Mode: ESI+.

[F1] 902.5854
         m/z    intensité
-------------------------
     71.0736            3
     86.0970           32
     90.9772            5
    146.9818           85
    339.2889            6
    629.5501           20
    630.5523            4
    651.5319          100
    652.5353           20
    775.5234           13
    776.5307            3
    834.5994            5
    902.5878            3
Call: Not annotated. tR 4222 s.

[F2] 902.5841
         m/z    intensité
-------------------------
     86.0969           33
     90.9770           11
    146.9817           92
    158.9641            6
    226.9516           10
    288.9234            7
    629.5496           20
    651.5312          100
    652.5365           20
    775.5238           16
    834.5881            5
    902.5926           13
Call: Unassigned. tR 4256 s.

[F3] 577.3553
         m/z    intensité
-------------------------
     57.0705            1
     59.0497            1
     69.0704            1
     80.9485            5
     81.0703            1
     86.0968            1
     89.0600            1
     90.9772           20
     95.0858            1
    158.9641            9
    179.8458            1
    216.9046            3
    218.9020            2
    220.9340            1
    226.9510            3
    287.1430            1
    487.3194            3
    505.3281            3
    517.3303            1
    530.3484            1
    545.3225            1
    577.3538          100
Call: Not annotated. tR 4227 s.

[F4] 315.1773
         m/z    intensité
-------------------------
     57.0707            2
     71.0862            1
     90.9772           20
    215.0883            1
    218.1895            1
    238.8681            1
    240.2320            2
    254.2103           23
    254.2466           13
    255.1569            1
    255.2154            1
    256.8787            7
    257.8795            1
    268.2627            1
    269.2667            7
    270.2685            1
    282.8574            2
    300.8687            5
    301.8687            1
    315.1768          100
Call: Unknown. tR 4232 s.

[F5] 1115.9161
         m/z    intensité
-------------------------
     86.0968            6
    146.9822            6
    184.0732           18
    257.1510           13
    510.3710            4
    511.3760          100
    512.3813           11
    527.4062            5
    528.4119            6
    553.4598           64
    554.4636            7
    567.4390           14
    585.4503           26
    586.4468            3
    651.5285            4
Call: No confident match or formula. tR 4234 s.

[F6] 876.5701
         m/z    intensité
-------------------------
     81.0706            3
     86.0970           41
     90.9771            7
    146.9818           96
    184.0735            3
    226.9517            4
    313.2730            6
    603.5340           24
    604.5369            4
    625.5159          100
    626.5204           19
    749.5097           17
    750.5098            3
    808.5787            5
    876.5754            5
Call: Not annotated. tR 4211 s.

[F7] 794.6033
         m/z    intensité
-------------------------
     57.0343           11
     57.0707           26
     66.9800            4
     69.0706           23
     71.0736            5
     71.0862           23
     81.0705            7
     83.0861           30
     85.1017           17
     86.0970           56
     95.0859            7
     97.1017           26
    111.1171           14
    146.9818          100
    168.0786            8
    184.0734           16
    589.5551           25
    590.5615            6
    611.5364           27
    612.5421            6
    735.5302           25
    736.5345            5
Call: Main product ions: 146.9818 C2H5NaO4P+, 86.0970 C5H12N+, 83.0861 C6H11+. Formula C44H86NO7P ([M+Na]+), rings plus double bonds: 3. No structure assigned. tR 4269 s.

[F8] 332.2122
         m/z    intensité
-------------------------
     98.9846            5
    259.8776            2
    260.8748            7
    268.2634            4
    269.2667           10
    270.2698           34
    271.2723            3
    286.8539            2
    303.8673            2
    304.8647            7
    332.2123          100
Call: Unassigned. tR 4197 s.

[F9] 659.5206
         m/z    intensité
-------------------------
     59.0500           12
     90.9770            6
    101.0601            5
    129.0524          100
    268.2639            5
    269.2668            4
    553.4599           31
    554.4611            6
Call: Unknown. tR 4236 s.

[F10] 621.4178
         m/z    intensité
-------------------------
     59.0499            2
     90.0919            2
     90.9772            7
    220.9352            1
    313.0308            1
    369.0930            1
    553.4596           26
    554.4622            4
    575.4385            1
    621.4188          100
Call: Unassigned. tR 4239 s.

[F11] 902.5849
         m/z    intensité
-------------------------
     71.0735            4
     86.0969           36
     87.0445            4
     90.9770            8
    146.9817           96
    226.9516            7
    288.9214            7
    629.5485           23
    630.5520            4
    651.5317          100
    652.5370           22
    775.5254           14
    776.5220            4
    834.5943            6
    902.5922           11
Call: No confident match or formula. tR 4245 s.

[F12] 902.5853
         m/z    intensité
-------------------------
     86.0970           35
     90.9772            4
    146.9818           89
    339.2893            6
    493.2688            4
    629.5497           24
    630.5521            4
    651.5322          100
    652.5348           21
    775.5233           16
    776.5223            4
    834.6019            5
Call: No confident match or formula. tR 4210 s.

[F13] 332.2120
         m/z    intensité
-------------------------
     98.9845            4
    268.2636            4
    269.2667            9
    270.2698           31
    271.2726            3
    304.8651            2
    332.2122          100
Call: Not annotated. tR 4248 s.

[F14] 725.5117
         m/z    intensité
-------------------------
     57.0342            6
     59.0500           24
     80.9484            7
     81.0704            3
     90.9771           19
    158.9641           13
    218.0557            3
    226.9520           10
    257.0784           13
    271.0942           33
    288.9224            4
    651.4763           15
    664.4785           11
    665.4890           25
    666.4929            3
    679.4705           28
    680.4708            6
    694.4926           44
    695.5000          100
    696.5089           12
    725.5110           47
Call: Unassigned. tR 4261 s.

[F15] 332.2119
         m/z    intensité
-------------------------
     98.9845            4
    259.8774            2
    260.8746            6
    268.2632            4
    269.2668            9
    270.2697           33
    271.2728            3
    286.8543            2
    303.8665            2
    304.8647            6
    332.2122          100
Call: Unassigned. tR 4202 s.

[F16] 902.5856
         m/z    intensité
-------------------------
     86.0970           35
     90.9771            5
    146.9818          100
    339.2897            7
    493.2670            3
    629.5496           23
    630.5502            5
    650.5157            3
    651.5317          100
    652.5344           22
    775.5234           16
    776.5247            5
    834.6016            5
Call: No annotation. tR 4204 s.

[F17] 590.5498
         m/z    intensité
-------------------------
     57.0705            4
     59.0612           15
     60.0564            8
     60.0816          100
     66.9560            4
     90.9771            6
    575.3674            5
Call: Not annotated. tR 4233 s.

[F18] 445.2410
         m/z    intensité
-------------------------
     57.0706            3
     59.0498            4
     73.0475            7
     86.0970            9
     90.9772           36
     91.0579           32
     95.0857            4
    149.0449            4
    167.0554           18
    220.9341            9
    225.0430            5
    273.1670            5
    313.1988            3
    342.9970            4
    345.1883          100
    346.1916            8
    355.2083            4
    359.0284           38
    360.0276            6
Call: Unassigned. tR 4216 s.

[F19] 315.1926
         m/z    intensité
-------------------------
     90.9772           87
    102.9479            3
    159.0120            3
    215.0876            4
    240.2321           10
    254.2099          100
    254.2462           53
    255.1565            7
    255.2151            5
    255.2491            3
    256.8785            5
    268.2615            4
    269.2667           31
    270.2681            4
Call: No confident match or formula. tR 4265 s.

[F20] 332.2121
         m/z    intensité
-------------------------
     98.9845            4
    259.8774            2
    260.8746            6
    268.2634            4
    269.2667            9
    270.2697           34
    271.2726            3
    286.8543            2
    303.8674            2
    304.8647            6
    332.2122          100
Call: Not annotated. tR 4208 s.

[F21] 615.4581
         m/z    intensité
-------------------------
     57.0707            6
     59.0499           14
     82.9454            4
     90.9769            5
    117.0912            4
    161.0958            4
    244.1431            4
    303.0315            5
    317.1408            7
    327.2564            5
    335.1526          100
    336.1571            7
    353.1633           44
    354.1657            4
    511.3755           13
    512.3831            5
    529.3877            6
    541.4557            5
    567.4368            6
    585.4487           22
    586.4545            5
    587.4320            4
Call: Not annotated. tR 4233 s.

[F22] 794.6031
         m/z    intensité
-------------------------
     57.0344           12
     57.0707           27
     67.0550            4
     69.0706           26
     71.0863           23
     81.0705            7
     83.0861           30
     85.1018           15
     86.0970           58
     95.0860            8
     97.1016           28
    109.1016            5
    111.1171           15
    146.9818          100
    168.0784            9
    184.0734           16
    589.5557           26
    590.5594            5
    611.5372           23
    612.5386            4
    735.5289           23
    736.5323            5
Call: Peaks explained: 146.9818 C2H5NaO4P+, 97.1016 C7H13+, 86.0970 C5H12N+, 83.0861 C6H11+, 69.0706 C5H9+, 57.0707 C4H9+. Formula C44H86NO7P ([M+Na]+), rings plus double bonds: 3. No structure assigned. tR 4264 s.

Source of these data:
Organism or sample type: Bathymodiolus brooksi
Instrument: Q Exactive
Preparation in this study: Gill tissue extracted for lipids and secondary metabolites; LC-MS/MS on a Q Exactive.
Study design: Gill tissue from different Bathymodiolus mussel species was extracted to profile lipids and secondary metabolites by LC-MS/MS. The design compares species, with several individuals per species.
Sample metadata: material: gill tissue
Data set: Bathymodiolus comp
Repository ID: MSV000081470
